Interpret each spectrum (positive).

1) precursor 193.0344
68.9976	476 C3HO2+
70.0002	39
87.0085	170 C3H3O3+
111.0074	1000 C5H3O3+ (loss of CH6O4)
112.0114	65
115.0017	100 C4H3O4+ (loss of C2H6O3)
129.0191	398 C5H5O4+ (loss of CH2O2 + H2O)
139.0021	764
139.9977	22
Annotation: Neutral formula C6H8O7 ([M+H]+); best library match Citric acid, SMILES O=C(O)CC(O)(CC(=O)O)C(=O)O. (Organic acids and derivatives > Carboxylic acids and derivatives). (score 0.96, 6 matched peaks). Eluted at 21 s.

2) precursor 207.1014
103.0530	116
105.0700	1000 C8H9+
106.0742	104
114.0299	49
133.0645	196 C9H9O+ (loss of C3H6O2)
Annotation: Composition C12H15O3+; not identified further. Confidence 0.99. Eluted at 291 s.

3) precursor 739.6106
184.0737	23
236.1479	30
306.2767	19
365.1043	45
381.2968	1000 C21H42NaO4+
382.2996	244
383.3119	29
474.3776	69
500.3934	48
Annotation: Composition C42H84NaO8+; not identified further. Confidence 0.97. Eluted at 548 s.

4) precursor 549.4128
109.0992	39
127.1112	175 C8H15O+
183.1741	60 C12H23O+
327.2527	204 C19H35O4+
328.2544	47
349.2346	98 C19H34NaO4+
355.2845	45 C21H39O4+
377.2692	32
383.3152	355
384.3193	113
405.2973	153 C23H42NaO4+
406.2942	38
411.3466	44
549.4119	1000 precursor
Annotation: Likely formula C31H58O6 ([M+Na]+, ion C31H58NaO6+). Class: Glycerolipids. Confidence 1.00. Eluted at 672 s.

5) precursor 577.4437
127.1104	46
155.1412	46
183.1720	44
355.2839	169
356.2872	40
377.2651	90 C21H38NaO4+
383.3156	106
384.3205	50
405.2974	63 C23H42NaO4+
411.3487	122 C25H47O4+
412.3537	50
433.3298	60 C25H46NaO4+
575.4175	26
577.4443	1000 precursor
Annotation: Likely formula C33H62O6 ([M+Na]+, ion C33H62NaO6+). Class: Glycerolipids. Confidence 1.00. Eluted at 700 s.

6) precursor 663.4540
383.1397	65 C22H24O4P+
439.2015	292 C26H32O4P+
440.2092	96
495.2664	1000 C30H40O4P+
496.2717	240
497.2683	52
551.3280	612 C34H48O4P+
552.3329	172
553.3322	96
607.3904	345 C38H56O4P+ (loss of C4H8)
608.3961	191 C38H57O4P+•
661.4749	57
661.5272	82
663.4565	160 precursor
Annotation: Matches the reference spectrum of Tris(2,4-di-tert-butylphenyl)phosphate. Formula C42H63O4P, ion [M+H]+, structure C(C)(C)(C)c1ccc(OP(=O)(Oc2ccc(C(C)(C)C)cc2C(C)(C)C)Oc2ccc(C(C)(C)C)cc2C(C)(C)C)c(C(C)(C)C)c1. (Organic acids and derivatives > Organic phosphoric acids and derivatives). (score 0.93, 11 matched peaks). Eluted at 708 s.

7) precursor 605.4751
95.0851	16 C7H11+
127.1116	26 C8H15O+
155.1407	19
183.1755	41
383.3154	167
384.3185	51
405.2982	110 C23H42NaO4+
406.3014	32
411.3456	31
439.3822	64
440.3834	16
461.3629	49 C27H50NaO4+
603.4127	20
605.4748	1000 precursor
Annotation: Likely formula C35H66O6 ([M+Na]+, ion C35H66NaO6+). Class: Glycerolipids. Confidence 1.00. Eluted at 736 s.

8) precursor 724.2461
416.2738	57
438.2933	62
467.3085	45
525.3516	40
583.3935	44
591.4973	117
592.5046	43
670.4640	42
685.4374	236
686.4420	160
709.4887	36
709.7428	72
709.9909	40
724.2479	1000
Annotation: No annotation. Eluted at 765 s.

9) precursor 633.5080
95.0852	52 C7H11+
365.1013	87
383.3084	53
411.3464	233
412.3470	81
433.3304	81 C25H46NaO4+
434.3244	44
439.3850	97
467.4050	57 C27H56NaO4+
633.5043	1000 precursor
Annotation: Likely formula C37H70O6 ([M+Na]+, ion C37H70NaO6+). Class: Glycerolipids. Confidence 0.93. Eluted at 783 s.

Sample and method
Source given for the study: food metagenome
Acquired on: maXis
Setting: solid material, frozen
Extract: ethanol-water (19:1)
Method: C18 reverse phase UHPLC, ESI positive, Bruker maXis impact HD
Material: Candy_NFS
Food category: food_source_plant
Data set: GFOP - Food - Beverage - Data set 1
Tags: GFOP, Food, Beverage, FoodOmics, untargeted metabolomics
